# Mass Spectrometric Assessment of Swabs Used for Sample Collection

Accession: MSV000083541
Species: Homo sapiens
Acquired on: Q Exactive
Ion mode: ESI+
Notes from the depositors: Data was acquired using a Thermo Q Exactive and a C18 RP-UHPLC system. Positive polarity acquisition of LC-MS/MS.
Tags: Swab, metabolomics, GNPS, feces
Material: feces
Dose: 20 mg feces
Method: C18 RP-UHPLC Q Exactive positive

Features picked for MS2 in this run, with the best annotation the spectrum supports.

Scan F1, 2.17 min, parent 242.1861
84.0445 210 C4H6NO+
84.0809 174 C5H10N+
86.0965 465 C5H12N+
123.0808 64 C8H11O+
129.0657 87 C5H9N2O2+
129.1023 999 C6H13N2O+
132.1020 107 C6H14NO2+
196.0965 153
197.1288 266 C10H17N2O2+
242.1856 83 C12H24N3O2+ precursor
Assignment: The ion is C12H24N3O2+. Likely class: Carboxylic acids and derivatives. (p = 0.98).
Structure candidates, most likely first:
  isoleucyl-lysine, CCC(C)C(N)C(=O)NC(CCCCN)C(=O)O as [M+H-H2O]+: 0.09
  3-(4-aminobutyl)-6-(2-methylpropyl)piperazine-2,5-dione, CC(C)CC1NC(=O)C(CCCCN)NC1=O as [M+H]+: 0.08
  other: 0.83

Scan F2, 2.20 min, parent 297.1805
55.0548 30 C4H7+
83.0492 18 C5H7O+
84.0809 25 C5H10N+
86.0965 52 C5H12N+
87.0998 19
97.0761 121 C5H9N2+
101.0598 46 C5H9O2+
179.1177 12 C10H15N2O+
197.1286 178 C10H17N2O2+
297.1803 999 C15H25N2O4+ precursor
Assignment: Best ion formula, uncertain: C15H25N2O4+. (p = 0.81)

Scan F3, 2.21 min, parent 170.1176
85.0649 590 C5H9O+
95.0855 700 C7H11+
107.0855 405 C8H11+
110.0601 999 C6H8NO+
123.0805 470 C8H11O+
125.0961 369 C8H13O+
138.0914 823 C8H12NO+
140.1070 518 C8H14NO+
143.1069 309 C8H15O2+
170.1177 907 C9H16NO2+ precursor
Assignment: The ion is C9H16NO2+. (p = 1.00)

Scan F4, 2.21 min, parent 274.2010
70.0654 156 C4H8N+
72.0811 143 C4H10N+
84.0809 180 C5H10N+
86.0966 736 C5H12N+
116.0707 133 C5H10NO2+
129.1021 175
183.1130 122
198.1490 527 C11H20NO2+
256.1905 999 C14H26NO3+
274.2018 215 C14H28NO4+ precursor
Assignment: Likely formula C14H27NO4 ([M+H]+, ion C14H28NO4+). (p = 0.72)

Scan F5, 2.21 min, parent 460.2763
72.0810 78 C4H10N+
86.0965 999 C5H12N+
157.1337 131 C8H17N2O+
159.1129 483 C7H15N2O2+
161.0921 92 C6H13N2O3+
185.1285 217 C9H17N2O2+
187.1078 407 C8H15N2O3+
255.1699 39
274.1758 73 C12H24N3O4+
300.1912 144 C14H26N3O4+
Assignment: Likely formula C20H37N5O7 ([M+H]+, ion C20H38N5O7+). Likely class: Carboxylic acids and derivatives. (p = 0.96).
Structure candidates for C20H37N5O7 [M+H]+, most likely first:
  CCC(C)C(NC(=O)C(NC(=O)C(N)CO)C(C)C)C(=O)NC(C)C(=O)NC(C)C(=O)O (in silico): 0.11
  other: 0.89

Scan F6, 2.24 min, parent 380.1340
70.0655 47
72.0811 113
84.0810 47
86.0965 133
111.0441 44 C6H7O2+
114.0915 86
139.0390 881 C7H7O3+
163.0391 80 C9H7O3+
165.0550 72 C9H9O3+
181.0497 999 C9H9O4+
Assignment: Likely formula C18H18O8 ([M+NH4]+, ion C18H22NO8+). (p = 0.96)

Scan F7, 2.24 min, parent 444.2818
70.0655 161 C4H8N+
72.0811 999 C4H10N+
86.0966 245 C5H12N+
120.0808 214 C8H10N+
129.1022 354 C6H13N2O+
136.0759 279 C8H10NO+
157.0973 273 C7H13N2O2+
171.1492 156 C9H19N2O+
189.1235 166 C8H17N2O3+
256.1656 395 C12H22N3O3+
Assignment: Likely formula C20H37N5O6 ([M+H]+, ion C20H38N5O6+). Likely class: Carboxylic acids and derivatives. (p = 0.94).
Structure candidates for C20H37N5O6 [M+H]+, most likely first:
  CC(NC(=O)C(NC(=O)C(NC(=O)C(NC(=O)CN)C(C)C)C(C)C)C(C)C)C(=O)O (in silico): 0.12
  CC(NC(=O)C(NC(=O)C(NC(=O)CN)C(C)C)C(C)C)C(=O)NC(C(=O)O)C(C)C (in silico): 0.03
  other: 0.85

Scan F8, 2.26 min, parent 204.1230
79.0545 65 C6H7+
81.0701 132 C6H9+
83.0857 134 C6H11+
95.0856 174 C7H11+
105.0699 77 C8H9+
123.0805 999 C8H11O+
141.0910 210 C8H13O2+
151.0755 810 C9H11O2+
169.0860 541 C9H13O3+
187.0966 679 C9H15O4+
Assignment: The ion is C9H18NO4+. (p = 1.00)

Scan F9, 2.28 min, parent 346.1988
72.0811 459 C4H10N+
86.0965 504 C5H12N+
89.0598 234 C4H9O2+
107.0492 114 C7H7O+
127.0866 106 C6H11N2O+
142.0864 106 C7H12NO2+
185.0809 188 C9H13O4+
187.1078 999 C8H15N2O3+
201.1235 283 C9H17N2O3+
215.1030 169 C9H15N2O4+
Assignment: Likely formula C15H27N3O6 ([M+H]+, ion C15H28N3O6+). Likely class: Polypeptides. (p = 0.95).
Structure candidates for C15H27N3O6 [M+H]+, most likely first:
  Val-Asp-Ile, CCC(C)C(NC(=O)C(CC(=O)O)NC(=O)C(N)C(C)C)C(=O)O: 0.09
  Val-Asp-Leu, CC(C)CC(NC(=O)C(CC(=O)O)NC(=O)C(N)C(C)C)C(=O)O: 0.07
  other: 0.84

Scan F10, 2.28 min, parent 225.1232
95.0493 183 C6H7O+
123.0805 110 C8H11O+
126.0550 96 C6H8NO2+
153.1022 137 C8H13N2O+
161.1076 227 C10H13N2+
179.1181 517 C10H15N2O+
189.1030 164 C11H13N2O+
207.1132 333 C11H15N2O2+
211.0714 139
225.1240 999 C11H17N2O3+ precursor
Assignment: Likely formula C11H16N2O3 ([M+H]+, ion C11H17N2O3+). (p = 0.83)

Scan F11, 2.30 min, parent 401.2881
70.0654 564 C4H8N+
72.0811 554 C4H10N+
84.0809 196 C5H10N+
86.0965 899 C5H12N+
129.1022 210 C6H13N2O+
185.1649 197 C10H21N2O+
213.1601 150 C11H21N2O2+
225.1709 279 C11H21N4O+
288.2015 256 C12H26N5O3+
401.2869 999 C18H37N6O4+ precursor
Assignment: isoleucylleucylarginine, CCC(C)C(N)C(=O)NC(CC(C)C)C(=O)NC(CCCN=C(N)N)C(=O)O or a close isomer (C18H36N6O4, [M+H]+). Likely class: Polypeptides. (p = 0.90)

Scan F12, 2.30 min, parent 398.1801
70.0655 131
72.0811 100
84.0808 71
86.0965 115
116.0707 42
120.0444 241
120.0810 48
136.0757 51
167.0704 999 C9H11O3+
345.1345 77 C19H21O6+
Assignment: The ion is C19H28NO8+. (p = 0.95)

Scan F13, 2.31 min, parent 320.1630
70.0654 351 C4H8N+
72.0811 313 C4H10N+
84.0808 333 C5H10N+
86.0965 999 C5H12N+
113.0709 892 C5H9N2O+
143.1180 655 C7H15N2O+
150.0586 293 C5H12NO2S+
161.0745 308 C6H13N2OS+
215.0819 530
303.0972 330
Assignment: Likely formula C13H25N3O4S ([M+H]+, ion C13H26N3O4S+). Likely class: Carboxylic acids and derivatives. (p = 0.94)

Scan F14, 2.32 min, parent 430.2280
72.0811 86
81.0337 85 C5H5O+
86.0965 184
95.0492 142 C6H7O+
99.0441 217 C5H7O2+
125.0598 90 C7H9O2+
127.0755 70 C7H11O2+
141.0547 83 C7H9O3+
155.0704 999 C8H11O3+
173.0809 161 C8H13O4+
Assignment: Likely formula C17H32O11 ([M+NH4]+, ion C17H36NO11+). Likely class: Organooxygen compounds. (p = 0.94)

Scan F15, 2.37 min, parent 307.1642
70.0654 344 C4H8N+
72.0811 93 C4H10N+
84.0809 98 C5H10N+
86.0966 140 C5H12N+
96.0444 307 C5H6NO+
97.0648 76 C6H9O+
114.0551 166 C5H8NO2+
116.0706 474 C5H10NO2+
129.1025 68 C6H13N2O+
307.1651 999 C16H23N2O4+ precursor
Assignment: The ion is C16H23N2O4+. Likely class: Carboxylic acids and derivatives. (p = 0.94)

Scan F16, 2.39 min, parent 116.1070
56.9653 47
57.0340 19 C3H5O+
57.0704 26 C4H9+
70.0655 28 C4H8N+
71.0858 158 C5H11+
74.0603 220 C3H8NO+
86.0602 18 C4H8NO+
88.0758 158 C4H10NO+
99.0805 34 C6H11O+
116.1070 999 C6H14NO+ precursor
Assignment: The ion is C6H14NO+. Likely class: Fatty Acyls. (p = 1.00)

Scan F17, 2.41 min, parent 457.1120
70.0654 542 C4H8N+
72.0811 285 C4H10N+
81.0337 265 C5H5O+
84.0809 265 C5H10N+
86.0965 523
99.0440 263 C5H7O2+
243.0877 751
359.1345 689 C17H19N4O5+
439.1013 999 C17H20N4O8P+
457.1092 311 C17H22N4O9P+ precursor
Assignment: C17H21N4O9P, [M+H]+: flavin mononucleotide or an isomer (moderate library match). n1(CC(O)C(O)C(O)COP(=O)(O)O)c2nc(=O)[nH]c(=O)c-2nc2cc(C)c(C)cc21. (Flavin nucleotides)

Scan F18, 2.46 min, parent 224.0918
55.0548 75 C4H7+
95.0856 136 C7H11+
101.0598 123 C5H9O2+
122.0601 525 C7H8NO+
123.0805 74 C8H11O+
124.0394 165 C6H6NO2+
164.0707 741 C9H10NO2+
182.0813 999 C9H12NO3+
206.0814 79 C11H12NO3+
224.0921 364 C11H14NO4+ precursor
Assignment: Likely formula C11H13NO4 ([M+H]+, ion C11H14NO4+). (p = 0.95)

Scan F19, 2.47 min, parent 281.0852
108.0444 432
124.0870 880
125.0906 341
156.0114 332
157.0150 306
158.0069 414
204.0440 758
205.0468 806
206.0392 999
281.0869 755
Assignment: Unknown.

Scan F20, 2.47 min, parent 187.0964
79.0544 140 C6H7+
81.0701 280 C6H9+
95.0856 430 C7H11+
105.0699 130 C8H9+
123.0805 999 C8H11O+
123.1167 69
141.0910 165 C8H13O2+
151.0755 188 C9H11O2+
169.0860 77 C9H13O3+
187.0967 69 C9H15O4+ precursor
Assignment: Likely formula C9H14O4 ([M+H]+, ion C9H15O4+). (p = 0.96)

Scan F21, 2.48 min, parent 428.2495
69.0339 264 C4H5O+
83.0493 156 C5H7O+
87.0442 577 C4H7O2+
89.0598 999 C4H9O2+
99.0441 413 C5H7O2+
111.0441 440 C6H7O2+
131.0703 167 C6H11O3+
133.0860 452 C6H13O3+
155.0704 234 C8H11O3+
411.2227 482 C18H35O10+
Assignment: Likely formula C18H34O10 ([M+NH4]+, ion C18H38NO10+). (p = 0.98)

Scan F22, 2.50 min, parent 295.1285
55.0547 77 C4H7+
72.0811 62 C4H10N+
82.0653 100 C5H8N+
84.0808 56 C5H10N+
86.0966 118 C5H12N+
100.0757 223 C5H10NO+
101.0598 243 C5H9O2+
107.0492 99 C7H7O+
195.0765 146 C9H11N2O3+
295.1286 999 C14H19N2O5+ precursor
Assignment: Best ion formula, uncertain: C14H19N2O5+. (p = 0.69)

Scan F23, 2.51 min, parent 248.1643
55.0547 60 C4H7+
59.0496 11
83.0494 27 C5H7O+
101.0598 102 C5H9O2+
130.0653 15 C9H8N+
147.0917 17
148.1121 361 C10H14N+
149.1166 13
172.1331 28 C9H18NO2+
248.1647 999 C15H22NO2+ precursor
Assignment: The ion is C15H22NO2+. (p = 1.00)

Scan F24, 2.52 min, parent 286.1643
70.0655 106 C4H8N+
72.0811 64 C4H10N+
84.0810 63 C5H10N+
86.0965 117 C5H12N+
126.0552 43 C6H8NO2+
128.0707 48 C6H10NO2+
129.1022 50
144.0657 156 C6H10NO3+
172.0606 999 C7H10NO4+
240.1596 87 C13H22NO3+
Assignment: The ion is C14H24NO5+. (p = 0.94)

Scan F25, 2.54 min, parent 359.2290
70.0655 194 C4H8N+
72.0810 226 C4H10N+
84.0809 156 C5H10N+
86.0965 884 C5H12N+
118.0862 299 C5H12NO2+
129.1021 146 C6H13N2O+
143.1180 999 C7H15N2O+
171.1128 602 C8H15N2O2+
189.1235 603 C8H17N2O3+
242.1501 154 C11H20N3O3+
Assignment: Likely formula C16H30N4O5 ([M+H]+, ion C16H31N4O5+). Likely class: Polypeptides. (p = 0.96)

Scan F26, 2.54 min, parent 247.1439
55.0548 36 C4H7+
101.0598 52 C5H9O2+
130.0652 72 C9H8N+
147.0917 123 C9H11N2+
148.1122 53 C10H14N+
153.0910 36 C9H13O2+
183.1013 38
211.1328 40
229.1341 37 C14H17N2O+
247.1442 999 C14H19N2O2+ precursor
Assignment: Best ion formula, uncertain: C14H19N2O2+. (p = 0.83)

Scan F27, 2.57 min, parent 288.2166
82.0652 65 C5H8N+
84.0809 76 C5H10N+
86.0965 124 C5H12N+
128.0707 320 C6H10NO2+
154.1230 74 C9H16NO+
174.0762 318 C7H12NO4+
180.1383 121
198.1490 777 C11H20NO2+
256.1907 999 C14H26NO3+
270.2057 102 C15H28NO3+
Assignment: The ion is C15H30NO4+. (p = 0.99)

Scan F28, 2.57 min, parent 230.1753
72.0811 296 C4H10N+
86.0967 182 C5H12N+
100.0757 218 C5H10NO+
140.1071 176 C8H14NO+
153.0913 226 C9H13O2+
154.1228 428 C9H16NO+
169.0863 165
172.1333 999 C9H18NO2+
177.0910 171
184.1333 414 C10H18NO2+
Assignment: Likely formula C12H23NO3 ([M+H]+, ion C12H24NO3+). (p = 0.84)

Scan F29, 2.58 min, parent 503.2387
86.0965 252 C5H12N+
243.1341 89 C11H19N2O4+
367.2018 702 C22H27N2O3+
379.2023 102 C23H27N2O3+
383.1968 299 C22H27N2O4+
385.2128 79 C22H29N2O4+
449.2071 85 C26H29N2O5+
467.2180 178 C26H31N2O6+
485.2284 368 C26H33N2O7+
503.2389 999 C26H35N2O8+ precursor
Assignment: Likely formula C26H34N2O8 ([M+H]+, ion C26H35N2O8+). (p = 0.96)

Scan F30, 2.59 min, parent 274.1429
100.0769 62
130.0652 117 C9H8N+
172.0758 108 C11H10NO+
202.0863 820 C12H12NO2+
203.0896 50
215.0817 60
224.1073 64 C15H14NO+
256.1332 524 C16H18NO2+
257.1342 55
274.1436 999 C16H20NO3+ precursor
Assignment: Likely formula C16H19NO3 ([M+H]+, ion C16H20NO3+). Likely class: Quinolines and derivatives. (p = 0.80).
Structure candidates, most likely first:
  Edulinine, COc1c(CC(O)C(C)(C)O)c(=O)n(C)c2ccccc12 as [M+H-H2O]+: 0.08
  Orijanone, COc1c(CC(=O)C(C)C)c(=O)n(C)c2ccccc12 as [M+H]+: 0.07
  COc1c2c(nc3c(C)cccc13)OC(C(C)(C)O)C2 as [M+H]+ (in silico): 0.04
  COc1c(CC2OC2(C)C)c(=O)n(C)c2ccccc12 as [M+H]+: 0.04
  other: 0.77

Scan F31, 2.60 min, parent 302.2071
69.0701 25
75.0556 135
84.0809 35 C5H10N+
86.0965 475 C5H12N+
132.1020 140 C6H14NO2+
143.1180 999 C7H15N2O+
144.1215 38
159.0918 62
171.1129 178
285.1225 31
Assignment: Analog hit: ValylIsoleucine | CCC(C)C(NC(=O)C(N)C(C)C)C(=O)O | [M+H]+ | delta +71.0371 | +C3H5NO. So [M+H]+ of C14H27N3O4. The scaffold is a hypothesis.

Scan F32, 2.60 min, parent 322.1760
70.0654 83 C4H8N+
72.0811 308 C4H10N+
84.0810 58 C5H10N+
86.0966 125 C5H12N+
120.0808 396 C8H10N+
124.0758 217 C7H10NO+
129.1022 999 C6H13N2O+
142.0500 97 C6H8NO3+
157.0973 184 C7H13N2O2+
166.0864 353 C9H12NO2+
Assignment: Likely formula C16H23N3O4 ([M+H]+, ion C16H24N3O4+). (p = 0.99)

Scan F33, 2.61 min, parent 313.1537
70.0655 40 C4H8N+
86.0965 41 C5H12N+
120.0808 75 C8H10N+
121.0887 104 C8H11N+•
148.0757 32 C9H10NO+
154.1223 31 C9H16NO+
166.0863 273 C9H12NO2+
267.1491 131 C17H19N2O+
269.1641 29 C17H21N2O+
313.1540 999 C18H21N2O3+ precursor
Assignment: Likely formula C18H20N2O3 ([M+H]+, ion C18H21N2O3+). Likely class: Carboxylic acids and derivatives. (p = 0.98).
Structure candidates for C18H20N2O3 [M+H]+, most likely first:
  Phe-Phe, NC(Cc1ccccc1)C(=O)NC(Cc1ccccc1)C(=O)O: 0.29
  other: 0.71

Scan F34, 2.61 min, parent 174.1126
76.0395 194 C2H6NO2+
95.0856 159 C7H11+
98.0601 763 C5H8NO+
126.0913 295 C7H12NO+
127.0992 963
128.0706 368 C6H10NO2+
134.0595 174
150.0143 211
156.1021 999 C8H14NO2+
174.1129 341 C8H16NO3+ precursor
Assignment: Likely formula C8H15NO3 ([M+H]+, ion C8H16NO3+). (p = 0.84)

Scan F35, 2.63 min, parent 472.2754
69.0338 178 C4H5O+
83.0493 120 C5H7O+
87.0441 458 C4H7O2+
89.0597 999 C4H9O2+
99.0441 405 C5H7O2+
111.0441 324 C6H7O2+
125.0597 110 C7H9O2+
133.0859 501 C6H13O3+
155.0703 246 C8H11O3+
455.2488 290 C20H39O11+
Assignment: Likely formula C20H38O11 ([M+NH4]+, ion C20H42NO11+). (p = 0.97).
Structure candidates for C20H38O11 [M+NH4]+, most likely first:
  OCCOCCOCCOCCOC1COC2C(OCCOCCOCCO)COC12 (in silico): 0.12
  OCCOCCOCCOCCOC=COC=COCCOCCOCCOCCO (in silico): 0.03
  other: 0.85

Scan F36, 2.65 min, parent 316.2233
86.0965 874 C5H12N+
87.0997 21
132.1019 47 C6H14NO2+
157.1337 999 C8H17N2O+
158.1374 42
185.1285 230 C9H17N2O2+
Assignment: Likely formula C15H29N3O4 ([M+H]+, ion C15H30N3O4+). (p = 1.00).
Structure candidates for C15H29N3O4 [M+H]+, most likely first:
  Ala-Ile-Ile, CCC(C)C(NC(=O)C(NC(=O)C(C)N)C(C)CC)C(=O)O: 0.08
  Ala-Ile-Leu, CCC(C)C(NC(=O)C(C)N)C(=O)NC(CC(C)C)C(=O)O: 0.06
  Ala-Leu-Ile, CCC(C)C(NC(=O)C(CC(C)C)NC(=O)C(C)N)C(=O)O: 0.05
  Ala-Leu-Leu, CC(C)CC(NC(=O)C(CC(C)C)NC(=O)C(C)N)C(=O)O: 0.03
  other: 0.78

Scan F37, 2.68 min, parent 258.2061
70.0655 44 C4H8N+
72.0811 38 C4H10N+
81.0700 33 C6H9+
86.0965 42 C5H12N+
95.0855 41 C7H11+
111.0803 34 C7H11O+
125.0961 33 C8H13O+
222.1855 124 C14H24NO+
240.1960 419 C14H26NO2+
258.2063 999 C14H28NO3+ precursor
Assignment: Likely formula C14H27NO3 ([M+H]+, ion C14H28NO3+). (p = 0.80).
Structure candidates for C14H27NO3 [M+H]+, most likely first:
  CC1NC(CCCCCCCC(=O)O)CCC1O: 0.14
  other: 0.86

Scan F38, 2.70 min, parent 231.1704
55.0548 56 C4H7+
72.0811 999 C4H10N+
86.0966 887 C5H12N+
118.0864 27
132.1019 56 C6H14NO2+
157.1338 30
160.1333 55
184.1697 162
185.1656 23 C10H21N2O+
231.1707 74 C11H23N2O3+ precursor
Assignment: [M+H]+ of C11H22N2O3. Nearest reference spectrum ValylIsoleucine, CCC(C)C(NC(=O)C(N)C(C)C)C(=O)O; the fit is partial, so an isomer is as likely. (Carboxylic acids and derivatives)
